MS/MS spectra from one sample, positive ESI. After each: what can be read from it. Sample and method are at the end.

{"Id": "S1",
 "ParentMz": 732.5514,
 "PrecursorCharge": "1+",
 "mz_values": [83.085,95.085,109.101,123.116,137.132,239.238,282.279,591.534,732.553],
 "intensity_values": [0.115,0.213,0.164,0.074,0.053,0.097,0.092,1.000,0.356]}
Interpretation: [M+H]+ of PE 35:1, C40H78NO8P (rule-based lipid annotation). Observed at 17.3 min.
Peak assignments: 732.553: precursor; 591.534: C38H71O4+ (loss of C2H8NO4P); 282.279: C18H36NO+; 239.238: C16H31O+; 137.132: C10H17+; 123.116: C9H15+; 109.101: C8H13+; 95.085: C7H11+; 83.085: C6H11+

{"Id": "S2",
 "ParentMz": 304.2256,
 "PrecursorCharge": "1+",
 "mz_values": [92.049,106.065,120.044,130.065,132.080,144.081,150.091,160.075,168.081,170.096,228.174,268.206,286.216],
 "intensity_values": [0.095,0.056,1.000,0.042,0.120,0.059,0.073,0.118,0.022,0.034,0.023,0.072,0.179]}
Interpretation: Ion formula C19H30NO2+; adduct and structure open. Likely class: Organooxygen compounds. Confidence 1.00. Observed at 13.1 min.
Peak assignments: 286.216: C19H28NO+ (loss of H2O); 268.206: C19H26N+ (loss of 2 H2O); 160.075: C10H10NO+ (loss of C9H20O); 150.091: C9H12NO+ (loss of C10H18O); 144.081: C10H10N+ (loss of C9H20O2); 132.080: C9H10N+ (loss of C10H20O2); 130.065: C9H8N+ (loss of C10H22O2); 120.044: C7H6NO+ (loss of C12H24O); 106.065: C7H8N+ (loss of C12H22O2); 92.049: C6H6N+

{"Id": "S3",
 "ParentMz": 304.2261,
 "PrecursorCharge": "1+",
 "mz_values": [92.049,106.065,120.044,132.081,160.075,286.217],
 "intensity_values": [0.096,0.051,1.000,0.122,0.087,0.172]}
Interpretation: Ion formula C19H30NO2+; adduct and structure open. Confidence 1.00. Observed at 13.2 min.
Peak assignments: 286.217: C19H28NO+ (loss of H2O); 160.075: C10H10NO+ (loss of C9H20O); 132.081: C9H10N+ (loss of C10H20O2); 120.044: C7H6NO+ (loss of C12H24O); 106.065: C7H8N+ (loss of C12H22O2); 92.049: C6H6N+

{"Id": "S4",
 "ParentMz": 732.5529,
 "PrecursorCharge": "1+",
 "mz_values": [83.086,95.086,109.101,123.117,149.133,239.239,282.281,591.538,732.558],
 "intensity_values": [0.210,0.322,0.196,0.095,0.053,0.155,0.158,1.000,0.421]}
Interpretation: Level 3: PE 35:1 | C40H78NO8P | [M+H]+. Only the total of carbons and double bonds is known. Observed at 18.4 min.
Peak assignments: 732.558: precursor; 591.538: C38H71O4+ (loss of C2H8NO4P); 149.133: C11H17+; 123.117: C9H15+; 109.101: C8H13+; 95.086: C7H11+; 83.086: C6H11+

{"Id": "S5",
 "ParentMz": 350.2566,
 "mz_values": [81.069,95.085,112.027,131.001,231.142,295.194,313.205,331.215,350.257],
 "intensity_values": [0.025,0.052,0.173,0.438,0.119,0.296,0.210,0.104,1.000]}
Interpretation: No confident match or formula. Observed at 14.7 min.

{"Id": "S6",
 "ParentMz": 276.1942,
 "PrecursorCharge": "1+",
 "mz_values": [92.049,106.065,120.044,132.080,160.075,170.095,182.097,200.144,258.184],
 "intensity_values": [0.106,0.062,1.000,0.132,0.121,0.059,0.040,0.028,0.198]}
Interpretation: C17H26NO2+; most likely C17H25NO2 as [M+H]+. No structure assigned. Confidence 0.94. Observed at 11.7 min.
Peak assignments: 258.184: C17H24NO+ (loss of H2O); 160.075: C10H10NO+ (loss of C7H16O); 132.080: C9H10N+ (loss of C8H16O2); 120.044: C7H6NO+ (loss of C10H20O); 106.065: C7H8N+ (loss of C10H18O2); 92.049: C6H6N+ (loss of C11H20O2)

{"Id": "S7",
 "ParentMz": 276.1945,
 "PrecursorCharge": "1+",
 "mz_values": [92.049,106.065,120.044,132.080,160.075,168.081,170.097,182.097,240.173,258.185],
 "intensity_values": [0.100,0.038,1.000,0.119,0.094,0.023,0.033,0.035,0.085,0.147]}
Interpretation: C17H26NO2+; most likely C17H25NO2 as [M+H]+. No structure assigned. Confidence 0.95. Observed at 11.5 min.
Peak assignments: 258.185: C17H24NO+ (loss of H2O); 240.173: C17H22N+ (loss of 2 H2O); 160.075: C10H10NO+ (loss of C7H16O); 132.080: C9H10N+ (loss of C8H16O2); 120.044: C7H6NO+ (loss of C10H20O); 92.049: C6H6N+ (loss of C11H20O2)

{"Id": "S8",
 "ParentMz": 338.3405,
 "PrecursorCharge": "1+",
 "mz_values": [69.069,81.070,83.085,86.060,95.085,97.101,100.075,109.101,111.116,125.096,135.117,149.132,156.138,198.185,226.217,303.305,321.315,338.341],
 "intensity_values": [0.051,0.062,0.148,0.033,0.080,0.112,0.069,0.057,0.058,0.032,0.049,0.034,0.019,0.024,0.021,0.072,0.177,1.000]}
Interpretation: Tentative: FA 22:1 amide (C22H43NO, [M+H]+). Belongs to fatty acid amide. Observed at 17.8 min.
Peak assignments: 338.341: precursor; 321.315: C22H41O+ (loss of NH3); 303.305: C22H39+ (loss of H2O + NH3); 149.132: C11H17+ (loss of C11H27NO); 135.117: C10H15+; 111.116: C8H15+; 109.101: C8H13+; 100.075: C5H10NO+; 97.101: C7H13+; 95.085: C7H11+; 83.085: C6H11+; 81.070: C6H9+; 69.069: C5H9+

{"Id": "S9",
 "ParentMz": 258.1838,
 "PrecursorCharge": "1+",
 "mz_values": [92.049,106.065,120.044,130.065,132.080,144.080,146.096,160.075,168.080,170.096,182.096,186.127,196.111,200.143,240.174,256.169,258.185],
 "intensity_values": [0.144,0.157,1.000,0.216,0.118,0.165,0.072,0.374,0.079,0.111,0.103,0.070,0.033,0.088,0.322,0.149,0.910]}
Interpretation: Ion formula C17H24NO+; adduct and structure open. Confidence 0.91. Observed at 11.7 min.
Peak assignments: 258.185: precursor; 240.174: C17H22N+ (loss of H2O); 200.143: C14H18N+ (loss of C3H6O); 186.127: C13H16N+ (loss of C4H8O); 170.096: C12H12N+ (loss of C5H12O); 160.075: C10H10NO+ (loss of C7H14); 146.096: C10H12N+ (loss of C7H12O); 144.080: C10H10N+ (loss of C7H14O); 132.080: C9H10N+ (loss of C8H14O); 130.065: C9H8N+ (loss of C8H16O); 120.044: C7H6NO+ (loss of C10H18); 106.065: C7H8N+ (loss of C10H16O); 92.049: C6H6N+ (loss of C11H18O)

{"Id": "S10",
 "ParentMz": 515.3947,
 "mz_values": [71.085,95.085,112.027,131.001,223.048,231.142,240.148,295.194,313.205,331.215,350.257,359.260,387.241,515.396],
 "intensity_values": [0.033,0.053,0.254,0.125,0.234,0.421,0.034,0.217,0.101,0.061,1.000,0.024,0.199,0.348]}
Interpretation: Unassigned. Observed at 14.7 min.

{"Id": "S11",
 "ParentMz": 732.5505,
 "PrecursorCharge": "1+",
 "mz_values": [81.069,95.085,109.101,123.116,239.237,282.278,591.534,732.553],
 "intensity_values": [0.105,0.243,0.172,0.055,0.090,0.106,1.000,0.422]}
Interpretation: [M+H]+ of PE 35:1, C40H78NO8P (rule-based lipid annotation). Observed at 17.4 min.
Peak assignments: 732.553: precursor; 591.534: C38H71O4+ (loss of C2H8NO4P); 282.278: C18H36NO+; 239.237: C16H31O+; 123.116: C9H15+; 109.101: C8H13+; 95.085: C7H11+; 81.069: C6H9+

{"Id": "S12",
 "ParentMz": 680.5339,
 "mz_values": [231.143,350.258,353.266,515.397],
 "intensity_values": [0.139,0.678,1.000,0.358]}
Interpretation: No confident match or formula. Observed at 14.7 min.

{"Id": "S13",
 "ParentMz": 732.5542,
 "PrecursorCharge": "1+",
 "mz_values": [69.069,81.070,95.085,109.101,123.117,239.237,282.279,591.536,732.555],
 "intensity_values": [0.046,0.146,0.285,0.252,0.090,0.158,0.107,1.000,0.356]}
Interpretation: PE 35:1, C40H78NO8P, [M+H]+; phosphatidylethanolamine by its class-specific fragments. Observed at 18.4 min.
Peak assignments: 732.555: precursor; 591.536: C38H71O4+ (loss of C2H8NO4P); 282.279: C18H36NO+; 239.237: C16H31O+; 123.117: C9H15+; 109.101: C8H13+; 95.085: C7H11+; 81.070: C6H9+; 69.069: C5H9+

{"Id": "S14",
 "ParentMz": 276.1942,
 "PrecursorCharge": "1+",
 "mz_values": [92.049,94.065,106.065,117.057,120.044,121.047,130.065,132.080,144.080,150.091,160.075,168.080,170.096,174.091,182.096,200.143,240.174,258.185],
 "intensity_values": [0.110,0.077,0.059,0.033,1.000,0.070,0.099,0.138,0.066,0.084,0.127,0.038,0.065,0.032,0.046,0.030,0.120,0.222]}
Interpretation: C17H26NO2+; most likely C17H25NO2 as [M+H]+. No structure assigned. Confidence 0.97. Observed at 11.7 min.
Peak assignments: 258.185: C17H24NO+ (loss of H2O); 240.174: C17H22N+ (loss of 2 H2O); 160.075: C10H10NO+ (loss of C7H16O); 150.091: C9H12NO+ (loss of C8H14O); 144.080: C10H10N+ (loss of C7H16O2); 132.080: C9H10N+ (loss of C8H16O2); 130.065: C9H8N+ (loss of C8H18O2); 120.044: C7H6NO+ (loss of C10H20O); 106.065: C7H8N+ (loss of C10H18O2); 94.065: C6H8N+ (loss of C11H18O2); 92.049: C6H6N+ (loss of C11H20O2)

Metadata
Species: Burkholderia ambifaria
MS platform: impact II
Sample metadata: time: 48 h; strain: HI4274; medium: LB; extract: solid-phase extraction
Data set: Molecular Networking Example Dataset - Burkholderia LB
Tags: Burkholderia, ornibactin
MassIVE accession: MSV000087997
